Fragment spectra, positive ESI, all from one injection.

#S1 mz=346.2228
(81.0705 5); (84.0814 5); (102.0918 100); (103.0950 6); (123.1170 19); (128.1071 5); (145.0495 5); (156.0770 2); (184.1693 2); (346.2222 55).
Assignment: C17H32NO6+; most likely C17H31NO6 as [M+H]+. No structure assigned. Estimated probability 0.99. Retention time: 1.2 min.
Peak formulas, by exact mass: 81.0705: C6H9+; 84.0814: C5H10N+; 102.0918: C5H12NO+; 123.1170: C9H15+; 128.1071: C7H14NO+; 145.0495: C6H9O4+; 346.2222: C17H32NO6+ precursor
Chance of each structure for C17H31NO6 [M+H]+: CC1(C)CC(OC(=O)CCC(=O)OCCO)CC(C)(C)N1CCO (in silico): 0.16; CC1(C)CC(OCCOC(=O)CCC(=O)O)CC(C)(C)N1CCO (in silico): 0.05; not listed: 0.79

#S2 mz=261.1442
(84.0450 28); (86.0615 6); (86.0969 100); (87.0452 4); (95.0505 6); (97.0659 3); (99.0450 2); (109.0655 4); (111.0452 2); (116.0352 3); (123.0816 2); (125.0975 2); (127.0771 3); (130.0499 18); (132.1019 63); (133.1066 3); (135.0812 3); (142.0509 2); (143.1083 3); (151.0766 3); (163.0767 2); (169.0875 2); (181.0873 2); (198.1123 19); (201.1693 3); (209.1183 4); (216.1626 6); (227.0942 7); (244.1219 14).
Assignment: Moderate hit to gamma-Glutamylleucine, CC(C)CC(NC(=O)CCC(N)C(=O)O)C(=O)O; C11H20N2O5 as [M+H]+. The formula is firmer than the structure. Belongs to Carboxylic acids and derivatives. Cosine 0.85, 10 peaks. Retention time: 1.3 min.
Peak formulas, by exact mass: 84.0450: C4H6NO+; 86.0969: C5H12N+; 130.0499: C5H8NO3+; 132.1019: C6H14NO2+; 142.0509: C6H8NO3+; 198.1123: C10H16NO3+

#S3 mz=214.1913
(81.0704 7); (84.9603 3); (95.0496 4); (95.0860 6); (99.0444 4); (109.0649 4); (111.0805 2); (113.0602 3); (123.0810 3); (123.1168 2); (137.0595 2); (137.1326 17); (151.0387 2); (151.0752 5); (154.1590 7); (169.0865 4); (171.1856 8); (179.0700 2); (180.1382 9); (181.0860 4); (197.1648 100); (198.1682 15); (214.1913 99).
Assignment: C11H24N3O+; most likely C11H23N3O as [M+H]+. No structure assigned. Estimated probability 0.94. Retention time: 1.3 min.
Peak formulas, by exact mass: 81.0704: C6H9+; 95.0860: C7H11+; 109.0649: C7H9O+; 137.1326: C10H17+; 154.1590: C10H20N+; 171.1856: C10H23N2+; 197.1648: C11H21N2O+; 214.1913: C11H24N3O+ precursor
Chance of each structure for C11H23N3O [M+H]+: (5-amino-1,3,3-trimethylcyclohexyl)methylurea, CC1(C)CC(N)CC(C)(CNC(N)=O)C1: 0.23; [3-(aminomethyl)-3,5,5-trimethylcyclohexyl]urea, CC1(C)CC(NC(N)=O)CC(C)(CN)C1: 0.04; not listed: 0.73

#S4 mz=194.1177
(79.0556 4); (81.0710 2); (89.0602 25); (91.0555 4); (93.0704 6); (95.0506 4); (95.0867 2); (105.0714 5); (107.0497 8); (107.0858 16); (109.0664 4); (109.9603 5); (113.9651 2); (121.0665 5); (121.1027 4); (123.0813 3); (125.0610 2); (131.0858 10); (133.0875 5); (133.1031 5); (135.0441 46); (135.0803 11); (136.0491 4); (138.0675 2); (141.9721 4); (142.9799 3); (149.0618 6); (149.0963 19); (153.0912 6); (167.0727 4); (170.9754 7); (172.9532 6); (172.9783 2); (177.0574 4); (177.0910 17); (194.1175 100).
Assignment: Composition C11H16NO2+; not identified further. Estimated probability 0.99. Retention time: 1.3 min.
Peak formulas, by exact mass: 93.0704: C7H9+; 107.0497: C7H7O+; 107.0858: C8H11+; 123.0813: C8H11O+; 131.0858: C10H11+; 135.0441: C8H7O2+; 135.0803: C9H11O+; 149.0963: C10H13O+; 153.0912: C9H13O2+; 177.0910: C11H13O2+; 194.1175: C11H16NO2+ precursor

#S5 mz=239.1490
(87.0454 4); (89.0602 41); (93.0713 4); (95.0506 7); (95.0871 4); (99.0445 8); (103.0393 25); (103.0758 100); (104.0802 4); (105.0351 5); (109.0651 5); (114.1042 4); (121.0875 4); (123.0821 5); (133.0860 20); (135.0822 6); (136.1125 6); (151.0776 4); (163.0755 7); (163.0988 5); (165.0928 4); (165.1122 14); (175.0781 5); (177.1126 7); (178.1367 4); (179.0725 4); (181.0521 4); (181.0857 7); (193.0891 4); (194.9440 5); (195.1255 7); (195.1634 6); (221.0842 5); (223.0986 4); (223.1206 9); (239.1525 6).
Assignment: C10H23O6+; most likely C10H22O6 as [M+H]+. No structure assigned. Estimated probability 0.97. Retention time: 1.5 min.
Peak formulas, by exact mass: 89.0602: C4H9O2+; 99.0445: C5H7O2+; 103.0393: C4H7O3+; 103.0758: C5H11O2+; 109.0651: C7H9O+; 165.1122: C7H17O4+; 177.1126: C8H17O4+

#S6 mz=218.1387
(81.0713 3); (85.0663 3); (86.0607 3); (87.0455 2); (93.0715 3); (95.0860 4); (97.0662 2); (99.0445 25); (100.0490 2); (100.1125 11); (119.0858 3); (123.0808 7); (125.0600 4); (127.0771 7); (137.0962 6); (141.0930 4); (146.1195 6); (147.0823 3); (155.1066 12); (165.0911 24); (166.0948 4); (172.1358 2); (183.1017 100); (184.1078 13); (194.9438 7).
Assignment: C10H20NO4+; most likely C10H16O4 as [M+NH4]+. No structure assigned. Estimated probability 0.99. Retention time: 1.5 min.
Peak formulas, by exact mass: 95.0860: C7H11+; 99.0445: C5H7O2+; 123.0808: C8H11O+; 137.0962: C9H13O+; 155.1066: C9H15O2+; 165.0911: C10H13O2+; 183.1017: C10H15O3+
Chance of each structure for C10H16O4 [M+NH4]+: 6,9-dioxo-decanoic acid, CC(=O)CCC(=O)CCCCC(=O)O: 0.18; not listed: 0.82

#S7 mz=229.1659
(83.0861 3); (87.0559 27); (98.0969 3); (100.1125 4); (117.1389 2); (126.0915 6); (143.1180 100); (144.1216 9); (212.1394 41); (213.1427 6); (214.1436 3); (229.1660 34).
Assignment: C10H21N4O2+; most likely C10H20N4O2 as [M+H]+. No structure assigned. Estimated probability 0.80. Retention time: 1.5 min.
Peak formulas, by exact mass: 87.0559: C3H7N2O+; 100.1125: C6H14N+; 126.0915: C7H12NO+; 143.1180: C7H15N2O+; 212.1394: C10H18N3O2+; 229.1660: C10H21N4O2+ precursor
Chance of each structure for C10H20N4O2 [M+H]+: NCCCCCCNC(=O)N1CCNC1=O (in silico): 0.16; O=C1NCCCCCCNC(=O)NCCN1 (in silico): 0.04; not listed: 0.80

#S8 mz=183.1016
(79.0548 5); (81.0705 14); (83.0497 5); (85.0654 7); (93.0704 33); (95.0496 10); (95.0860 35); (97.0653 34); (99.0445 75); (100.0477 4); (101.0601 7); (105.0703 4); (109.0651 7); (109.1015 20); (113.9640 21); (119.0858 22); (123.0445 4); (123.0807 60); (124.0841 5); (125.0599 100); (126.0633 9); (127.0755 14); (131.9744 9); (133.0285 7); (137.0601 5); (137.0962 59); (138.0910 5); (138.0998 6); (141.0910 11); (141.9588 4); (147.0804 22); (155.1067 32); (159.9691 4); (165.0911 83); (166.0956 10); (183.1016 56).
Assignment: Composition C10H15O3+; not identified further. Estimated probability 1.00. Retention time: 1.5 min.
Peak formulas, by exact mass: 79.0548: C6H7+; 81.0705: C6H9+; 83.0497: C5H7O+; 85.0654: C5H9O+; 93.0704: C7H9+; 95.0496: C6H7O+; 95.0860: C7H11+; 97.0653: C6H9O+; 99.0445: C5H7O2+; 101.0601: C5H9O2+; 105.0703: C8H9+; 109.0651: C7H9O+; 109.1015: C8H13+; 119.0858: C9H11+; 123.0445: C7H7O2+; 123.0807: C8H11O+; 125.0599: C7H9O2+; 127.0755: C7H11O2+; 137.0601: C8H9O2+; 137.0962: C9H13O+; 141.0910: C8H13O2+; 147.0804: C10H11O+; 155.1067: C9H15O2+; 165.0911: C10H13O2+; 183.1016: C10H15O3+ precursor

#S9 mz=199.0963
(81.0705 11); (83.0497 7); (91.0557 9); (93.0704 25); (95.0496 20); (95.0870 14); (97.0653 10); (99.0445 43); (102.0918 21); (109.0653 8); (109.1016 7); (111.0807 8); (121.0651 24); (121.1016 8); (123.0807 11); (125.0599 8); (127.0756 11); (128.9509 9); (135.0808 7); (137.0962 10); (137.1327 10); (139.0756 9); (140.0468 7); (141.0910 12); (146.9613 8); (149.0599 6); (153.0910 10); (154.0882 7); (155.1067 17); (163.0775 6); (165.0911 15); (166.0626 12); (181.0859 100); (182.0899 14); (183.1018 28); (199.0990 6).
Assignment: C10H15O4+; most likely C10H14O4 as [M+H]+. No structure assigned. Estimated probability 0.95. Retention time: 1.5 min.
Peak formulas, by exact mass: 81.0705: C6H9+; 83.0497: C5H7O+; 93.0704: C7H9+; 95.0496: C6H7O+; 97.0653: C6H9O+; 99.0445: C5H7O2+; 109.0653: C7H9O+; 109.1016: C8H13+; 111.0807: C7H11O+; 121.0651: C8H9O+; 121.1016: C9H13+; 123.0807: C8H11O+; 125.0599: C7H9O2+; 127.0756: C7H11O2+; 135.0808: C9H11O+; 137.0962: C9H13O+; 139.0756: C8H11O2+; 141.0910: C8H13O2+; 149.0599: C9H9O2+; 153.0910: C9H13O2+; 155.1067: C9H15O2+; 166.0626: C9H10O3+•; 181.0859: C10H13O3+; 199.0990: C10H15O4+ precursor

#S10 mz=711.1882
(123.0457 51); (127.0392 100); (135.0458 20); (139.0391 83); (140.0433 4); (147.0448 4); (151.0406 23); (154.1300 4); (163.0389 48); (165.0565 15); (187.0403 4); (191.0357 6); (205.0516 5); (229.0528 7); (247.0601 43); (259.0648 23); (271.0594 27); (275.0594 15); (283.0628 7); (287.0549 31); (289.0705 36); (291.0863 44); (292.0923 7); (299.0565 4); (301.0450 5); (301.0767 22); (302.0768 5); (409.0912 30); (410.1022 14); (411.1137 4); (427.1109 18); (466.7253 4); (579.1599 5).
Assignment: C35H35O16+; most likely C35H34O16 as [M+H]+. No structure assigned. Likely class: Flavonoids. Estimated probability 0.97. Retention time: 1.6 min.
Peak formulas, by exact mass: 127.0392: C6H7O3+; 139.0391: C7H7O3+; 147.0448: C9H7O2+; 163.0389: C9H7O3+; 247.0601: C13H11O5+; 287.0549: C15H11O6+; 289.0705: C15H13O6+; 291.0863: C15H15O6+; 299.0565: C16H11O6+; 301.0767: C9H17O11+; 409.0912: C22H17O8+; 411.1137: C15H23O13+
Chance of each structure for C35H34O16 [M+H]+: Oc1cc(O)c2c(c1)OC(c1ccc(O)c(O)c1)C(OC1OCC(O)C(O)C1O)C2c1c(O)cc(O)c2c1OC(c1ccc(O)c(O)c1)C(O)C2 (in silico): 0.16; Oc1cc(O)c2c(c1)OC(c1ccc(O)c(O)c1)C(O)C2c1c(OC2OCC(O)C(O)C2O)cc(O)c2c1OC(c1ccc(O)c(O)c1)C(O)C2: 0.06; not listed: 0.78

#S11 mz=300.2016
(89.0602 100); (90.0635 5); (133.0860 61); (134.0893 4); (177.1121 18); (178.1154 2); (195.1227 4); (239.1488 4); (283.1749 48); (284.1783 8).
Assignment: Best structure, with high confidence: Hexaethylene glycol, OCCOCCOCCOCCOCCOCCO (C12H26O7, [M+NH4]+). Likely class: Organooxygen compounds. Estimated probability 0.94. Retention time: 1.6 min.
Peak formulas, by exact mass: 89.0602: C4H9O2+; 283.1749: C12H27O7+
Chance of each structure for C12H26O7 [M+NH4]+: Hexaethylene glycol, OCCOCCOCCOCCOCCOCCO: 0.94; not listed: 0.06

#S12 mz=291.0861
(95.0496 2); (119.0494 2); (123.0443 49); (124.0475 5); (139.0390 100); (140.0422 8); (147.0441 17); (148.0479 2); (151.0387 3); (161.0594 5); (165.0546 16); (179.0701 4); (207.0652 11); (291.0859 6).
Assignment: Level 2: epicatechin | C15H14O6 | [M+H]+ | Oc1cc(O)c2c(c1)OC(c1ccc(O)c(O)c1)C(O)C2 Ambiguous: 3`,4,4`,5,7-Pentahydroxyflavan (Oc1cc(O)c2c(c1)OC(c1ccc(O)c(O)c1)CC2O) fits too. Belongs to Phenylpropanoids and polyketides > Flavonoids. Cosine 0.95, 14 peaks. Possibly an in-source product of S10. Retention time: 1.6 min.
Peak formulas, by exact mass: 95.0496: C6H7O+; 119.0494: C8H7O+; 123.0443: C7H7O2+; 139.0390: C7H7O3+; 147.0441: C9H7O2+; 151.0387: C8H7O3+; 161.0594: C10H9O2+; 165.0546: C9H9O3+; 179.0701: C10H11O3+; 207.0652: C11H11O4+; 291.0859: C15H15O6+ precursor

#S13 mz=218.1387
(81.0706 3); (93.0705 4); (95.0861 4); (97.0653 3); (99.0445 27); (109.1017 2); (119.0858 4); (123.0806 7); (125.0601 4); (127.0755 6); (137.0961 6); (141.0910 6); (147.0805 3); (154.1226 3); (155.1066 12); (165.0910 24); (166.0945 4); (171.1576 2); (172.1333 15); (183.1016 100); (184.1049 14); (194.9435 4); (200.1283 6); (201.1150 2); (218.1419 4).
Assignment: Composition C10H20NO4+; not identified further. Estimated probability 1.00. Retention time: 1.6 min.
Peak formulas, by exact mass: 95.0861: C7H11+; 99.0445: C5H7O2+; 123.0806: C8H11O+; 127.0755: C7H11O2+; 137.0961: C9H13O+; 141.0910: C8H13O2+; 155.1066: C9H15O2+; 165.0910: C10H13O2+; 172.1333: C9H18NO2+; 183.1016: C10H15O3+; 200.1283: C10H18NO3+

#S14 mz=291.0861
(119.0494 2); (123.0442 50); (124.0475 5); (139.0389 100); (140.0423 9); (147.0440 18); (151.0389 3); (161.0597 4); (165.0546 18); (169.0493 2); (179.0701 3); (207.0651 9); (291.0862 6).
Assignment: Putatively epicatechin (C15H14O6, [M+H]+): Oc1cc(O)c2c(c1)OC(c1ccc(O)c(O)c1)C(O)C2 The spectrum does not separate it from 3`,4,4`,5,7-Pentahydroxyflavan (Oc1cc(O)c2c(c1)OC(c1ccc(O)c(O)c1)CC2O). Class: Phenylpropanoids and polyketides / Flavonoids. Retention time: 1.7 min.
Peak formulas, by exact mass: 119.0494: C8H7O+; 123.0442: C7H7O2+; 139.0389: C7H7O3+; 147.0440: C9H7O2+; 151.0389: C8H7O3+; 161.0597: C10H9O2+; 165.0546: C9H9O3+; 169.0493: C8H9O4+; 179.0701: C10H11O3+; 207.0651: C11H11O4+; 291.0862: C15H15O6+ precursor

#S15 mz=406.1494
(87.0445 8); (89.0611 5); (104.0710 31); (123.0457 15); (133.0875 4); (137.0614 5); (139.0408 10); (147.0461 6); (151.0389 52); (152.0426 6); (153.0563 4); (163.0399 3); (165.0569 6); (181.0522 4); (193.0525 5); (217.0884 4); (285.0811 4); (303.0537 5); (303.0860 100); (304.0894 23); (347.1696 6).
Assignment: C20H24NO8+; most likely C20H23NO8 as [M+H]+. No structure assigned. Likely class: Flavonoids. Estimated probability 0.95. Retention time: 1.7 min.
Peak formulas, by exact mass: 87.0445: C4H7O2+; 104.0710: C4H10NO2+; 151.0389: C8H7O3+; 303.0860: C16H15O6+
Chance of each structure for C20H23NO8 [M+H]+: O=C(O)CCCNCc1c(O)cc(O)c2c1OC(c1ccc(O)c(O)c1)C(O)C2 (in silico): 0.20; not listed: 0.80

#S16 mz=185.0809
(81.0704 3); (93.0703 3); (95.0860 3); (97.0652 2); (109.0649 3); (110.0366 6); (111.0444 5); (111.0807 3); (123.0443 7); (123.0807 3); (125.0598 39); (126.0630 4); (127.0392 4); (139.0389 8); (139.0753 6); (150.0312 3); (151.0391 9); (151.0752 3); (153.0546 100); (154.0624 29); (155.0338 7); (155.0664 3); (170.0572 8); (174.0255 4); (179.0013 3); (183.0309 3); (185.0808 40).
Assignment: [M+H]+ of C9H12O4. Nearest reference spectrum 3,4,5-Trimethoxyphenol, O(C)c1cc(O)cc(OC)c1OC; the fit is partial, so an isomer is as likely. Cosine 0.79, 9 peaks. Retention time: 1.7 min.
Peak formulas, by exact mass: 111.0444: C6H7O2+; 123.0443: C7H7O2+; 125.0598: C7H9O2+; 127.0392: C6H7O3+; 139.0389: C7H7O3+; 153.0546: C8H9O3+; 154.0624: C8H10O3+•; 155.0338: C7H7O4+; 185.0808: C9H13O4+ precursor

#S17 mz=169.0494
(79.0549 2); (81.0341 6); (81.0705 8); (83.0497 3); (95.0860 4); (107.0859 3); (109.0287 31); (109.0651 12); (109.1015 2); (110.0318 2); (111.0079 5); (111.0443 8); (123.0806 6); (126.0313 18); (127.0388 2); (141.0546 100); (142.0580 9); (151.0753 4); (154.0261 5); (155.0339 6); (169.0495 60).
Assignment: Composition C8H9O4+; not identified further. Estimated probability 1.00. Retention time: 1.7 min.
Peak formulas, by exact mass: 81.0341: C5H5O+; 81.0705: C6H9+; 109.0287: C6H5O2+; 111.0079: C5H3O3+; 111.0443: C6H7O2+; 126.0313: C6H6O3+•; 141.0546: C7H9O3+; 155.0339: C7H7O4+; 169.0495: C8H9O4+ precursor

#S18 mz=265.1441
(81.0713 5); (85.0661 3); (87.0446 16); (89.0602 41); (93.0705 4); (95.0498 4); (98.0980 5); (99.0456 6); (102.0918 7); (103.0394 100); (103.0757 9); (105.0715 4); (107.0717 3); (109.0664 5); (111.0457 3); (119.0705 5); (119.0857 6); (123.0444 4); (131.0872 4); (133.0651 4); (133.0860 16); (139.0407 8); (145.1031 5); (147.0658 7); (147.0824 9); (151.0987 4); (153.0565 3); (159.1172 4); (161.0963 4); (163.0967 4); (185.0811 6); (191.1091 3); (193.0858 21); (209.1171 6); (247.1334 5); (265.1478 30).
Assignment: C15H21O4+; most likely C15H20O4 as [M+H]+. No structure assigned. Estimated probability 0.93. Retention time: 1.7 min.
Peak formulas, by exact mass: 87.0446: C4H7O2+; 95.0498: C6H7O+; 103.0394: C4H7O3+; 103.0757: C5H11O2+; 119.0705: C5H11O3+; 119.0857: C9H11+; 123.0444: C7H7O2+; 133.0651: C9H9O+; 147.0658: C6H11O4+; 159.1172: C12H15+; 161.0963: C11H13O+; 163.0967: C7H15O4+; 185.0811: C9H13O4+; 193.0858: C11H13O3+; 209.1171: C12H17O3+; 247.1334: C15H19O3+

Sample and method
Listed for the study as a whole: Homo sapiens, environmental samples
MS platform: Orbitrap (Q-Exactive)
Study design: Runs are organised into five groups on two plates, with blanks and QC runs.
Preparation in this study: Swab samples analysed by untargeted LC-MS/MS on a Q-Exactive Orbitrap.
This injection: material: swab
